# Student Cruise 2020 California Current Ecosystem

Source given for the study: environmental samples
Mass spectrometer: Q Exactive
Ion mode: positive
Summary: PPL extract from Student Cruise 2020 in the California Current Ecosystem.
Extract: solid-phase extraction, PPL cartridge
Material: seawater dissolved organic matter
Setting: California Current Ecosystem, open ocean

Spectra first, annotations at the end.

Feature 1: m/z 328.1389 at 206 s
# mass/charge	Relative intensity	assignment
247.0963	57	C14H15O4+
265.1066	72	C14H17O5+
275.1284	56
292.1192	48	C15H18NO5+
293.1028	98	C15H17O6+
293.1393	67
310.1292	66	C15H20NO6+
311.1142	100	C15H19O7+
311.1514	57
328.1410	63	precursor
Feature 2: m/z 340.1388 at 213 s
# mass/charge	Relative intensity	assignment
262.1082	38	C14H16NO4+
276.1245	41	C15H18NO4+
294.1342	32	C15H20NO5+
304.1189	50	C16H18NO5+
305.1033	48	C16H17O6+
305.1393	41
322.1299	100	C16H20NO6+
323.1163	62
323.1518	41
340.1407	84	precursor
Feature 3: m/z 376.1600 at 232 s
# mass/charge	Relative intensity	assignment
235.0962	34	C13H15O4+
249.1118	42	C14H17O4+
263.0918	38	C14H15O5+
277.1075	56	C15H17O5+
281.1021	50	C14H17O6+
295.1173	81	C15H19O6+
305.1022	34	C16H17O6+
313.1281	52	C15H21O7+
323.1127	92	C16H19O7+
341.1230	100	C16H21O8+
Feature 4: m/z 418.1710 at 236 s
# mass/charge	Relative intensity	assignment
273.1125	37	C16H17O4+
277.1075	38	C15H17O5+
291.1230	40	C16H19O5+
305.1023	43	C16H17O6+
319.1178	59	C17H19O6+
323.1126	43	C16H19O7+
337.1282	76	C17H21O7+
347.1125	47	C18H19O7+
365.1232	87	C18H21O8+
383.1334	100	C18H23O9+
Feature 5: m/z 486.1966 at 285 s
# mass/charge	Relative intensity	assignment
327.1223	38	C19H19O5+
345.1332	38	C19H21O6+
373.1277	56	C20H21O7+
387.1424	63
391.1403	43	C20H23O8+
405.1570	64	C21H25O8+
415.1281	42
433.1456	91
451.1599	100	C22H27O10+
469.1734	41	C22H29O11+
Feature 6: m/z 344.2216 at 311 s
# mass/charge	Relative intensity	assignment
177.1511	15	C12H19N+•
202.1588	15	C14H20N+
249.1117	8
263.1280	10
281.1380	9
291.1224	9
300.2319	40	C20H30NO+
309.1327	18
327.1429	11
344.2214	100	precursor
Feature 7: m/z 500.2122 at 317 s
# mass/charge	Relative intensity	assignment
341.1387	46	C20H21O5+
387.1446	64	C21H23O7+
401.1594	46	C22H25O7+
405.1575	56
415.1379	45
419.1747	71
429.1476	44
433.1527	44
447.1602	69
465.1777	100	C23H29O10+
Feature 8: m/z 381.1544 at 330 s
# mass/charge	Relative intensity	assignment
215.1064	51	C14H15O2+
229.1221	54	C15H17O2+
243.1378	41	C16H19O2+
257.1168	61
285.1121	45	C17H17O4+
303.1237	51	C17H19O5+
317.1387	57	C18H21O5+
349.1322	50
363.1446	66	C19H23O7+
381.1549	100	precursor
Feature 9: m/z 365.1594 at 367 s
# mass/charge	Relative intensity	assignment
227.1065	41	C15H15O2+
241.1224	42	C16H17O2+
259.1323	42
287.1283	56	C17H19O4+
301.1444	51	C18H21O4+
319.1546	49	C18H23O5+
329.1386	37	C19H21O5+
333.1399	33
347.1495	66	C19H23O6+
365.1620	100	precursor
Feature 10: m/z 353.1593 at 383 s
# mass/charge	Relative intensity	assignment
215.1064	68	C14H15O2+
229.1221	92	C15H17O2+
247.1326	64	C15H19O3+
257.1172	63	C16H17O3+
275.1278	100	C16H19O4+
289.1434	69	C17H21O4+
293.1386	57	C16H21O5+
335.1490	77	C18H23O6+
336.1496	59
353.1594	63	precursor
Feature 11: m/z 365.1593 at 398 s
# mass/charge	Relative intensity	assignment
199.1118	44	C14H15O+
227.1066	47	C15H15O2+
241.1221	53	C16H17O2+
259.1331	51	C16H19O3+
287.1281	50	C17H19O4+
301.1436	43	C18H21O4+
305.1390	52	C17H21O5+
347.1491	61	C19H23O6+
347.1858	45
365.1589	100	precursor
Feature 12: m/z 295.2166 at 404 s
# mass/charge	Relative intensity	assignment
91.0547	11	C7H7+
111.0920	2	C6H11N2+
117.0702	11	C9H9+
134.0964	3	C9H12N+
148.1120	20	C10H14N+
202.1465	6	C13H18N2+•
203.1552	4	C13H19N2+
217.1221	2
277.1433	2
295.2168	100	precursor
Feature 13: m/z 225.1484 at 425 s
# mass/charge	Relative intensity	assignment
107.0859	15	C8H11+
109.1015	100	C8H13+
121.1014	18	C9H13+
147.1168	19	C11H15+
149.0961	29	C10H13O+
165.0910	18	C10H13O2+
165.1274	13	C11H17O+
189.1274	14	C13H17O+
207.1379	16	C13H19O2+
225.1482	28	precursor
Feature 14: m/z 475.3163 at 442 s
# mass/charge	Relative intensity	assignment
95.0498	3	C6H7O+
95.0860	8	C7H11+
107.0859	5	C8H11+
110.0968	4	C7H12N+
119.0858	3	C9H11+
123.0806	5	C8H11O+
276.1952	8
309.2185	3	C17H29N2O3+
457.3067	13	C27H41N2O4+
475.3168	100	precursor
Feature 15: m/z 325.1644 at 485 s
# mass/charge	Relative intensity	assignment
99.0809	78	C6H11O+
137.0598	72	C8H9O2+
167.0703	31	C9H11O3+
177.0911	30	C11H13O2+
187.1119	37	C13H15O+
205.1225	55	C13H17O2+
215.1069	32	C14H15O2+
233.1172	100	C14H17O3+
251.1274	40	C14H19O4+
275.1284	28	C16H19O4+
Feature 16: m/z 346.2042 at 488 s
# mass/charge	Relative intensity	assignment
110.0604	32	C6H8NO+
128.0708	20	C6H10NO2+
135.0804	14	C9H11O+
136.0841	9
158.0634	32	C7H12NOS+
176.0740	100	C7H14NO2S+
194.0846	60	C7H16NO3S+
298.2012	43	C16H28NO4+
328.1939	23	C17H30NO3S+
346.2047	52	precursor
Feature 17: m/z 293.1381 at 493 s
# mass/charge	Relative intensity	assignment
141.0546	35	C7H9O3+
173.0962	42
187.1116	40	C13H15O+
201.0909	46	C13H13O2+
215.1068	80	C14H15O2+
233.1171	96	C14H17O3+
243.1017	89	C15H15O3+
261.1120	100	C15H17O4+
275.1284	41	C16H19O4+
293.1390	64	precursor
Feature 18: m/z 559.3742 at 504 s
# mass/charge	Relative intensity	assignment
95.0862	2	C7H11+
107.0860	2	C8H11+
117.0914	2	C6H13O2+
163.0755	2	C10H11O2+
177.0914	4	C11H13O2+
187.1120	2	C13H15O+
423.3011	2	C27H39N2O2+
523.3532	3	C32H47N2O4+
541.3635	15	C32H49N2O5+
559.3742	100	precursor
Feature 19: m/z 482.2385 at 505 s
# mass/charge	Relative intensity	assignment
95.0862	46	C7H11+
107.0859	45	C8H11+
119.0856	47	C9H11+
313.1440	49
355.1543	56	C21H23O5+
373.1657	49	C21H25O6+
387.1795	57
415.1730	70
433.1878	100	C23H29O8+
447.1992	74
Feature 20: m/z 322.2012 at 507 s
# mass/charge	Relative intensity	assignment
83.0497	6
119.0858	10	C9H11+
187.1118	8	C13H15O+
189.1275	4	C13H17O+
227.1431	8	C16H19O+
241.1589	7	C17H21O+
269.1535	6	C18H21O2+
287.1641	100	C18H23O3+
305.1743	26	C18H25O4+
322.2017	12	precursor

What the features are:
1 (328.1389): Ion formula C15H22NO7+; adduct and structure open.
2 (340.1388): Ion formula C16H22NO7+; adduct and structure open.
3 (376.1600): Ion C16H26NO9+, likely [M+NH4]+ of C16H22O9; structure open.
4 (418.1710): Ion C18H28NO10+, likely [M+NH4]+ of C18H24O10; structure open. Estimated probability 0.94.
5 (486.1966): Ion formula C22H32NO11+; adduct and structure open. Estimated probability 1.00.
6 (344.2216): Ion formula C21H30NO3+; adduct and structure open. Estimated probability 0.94.
7 (500.2122): Ion formula C23H34NO11+; adduct and structure open.
8 (381.1544): Ion formula C19H25O8+; adduct and structure open. Estimated probability 1.00.
9 (365.1594): Ion formula C19H25O7+; adduct and structure open. Estimated probability 1.00.
10 (353.1593): Ion formula C18H25O7+; adduct and structure open. Estimated probability 1.00.
11 (365.1593): Ion formula C19H25O7+; adduct and structure open.
12 (295.2166): Ion formula C20H27N2+; adduct and structure open. Estimated probability 0.99.
13 (225.1484): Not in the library, but it fragments like 7-methylidene-10-oxo-4-propan-2-ylundec-5-enoic acid (C=C(C=CC(CCC(=O)O)C(C)C)CCC(C)=O) offset by -28.0313 = -C2H4. Formula C13H20O3, [M+H]+. The link is tentative.
14 (475.3163): Ion formula C27H43N2O5+; adduct and structure open.
15 (325.1644): Ion C17H25O6+, likely [M+H]+ of C17H24O6; structure open. Estimated probability 0.85.
16 (346.2042): Best ion formula, uncertain: C17H32NO4S+.
17 (293.1381): Ion formula C16H21O5+; adduct and structure open. Estimated probability 1.00.
18 (559.3742): Best ion formula, uncertain: C32H51N2O6+. Estimated probability 0.54.
19 (482.2385): Ion C24H36NO9+, likely [M+NH4]+ of C24H32O9; structure open.
20 (322.2012): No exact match. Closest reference: Psilostachyin B, C=C1C(=O)OC2C1CCC(C)=C1CCC(=O)OC12C ([M+NH4]+ 280.1543), shifted by +42.0470 (+C3H6). That gives C18H24O4 ([M+NH4]+). The scaffold is a hypothesis.
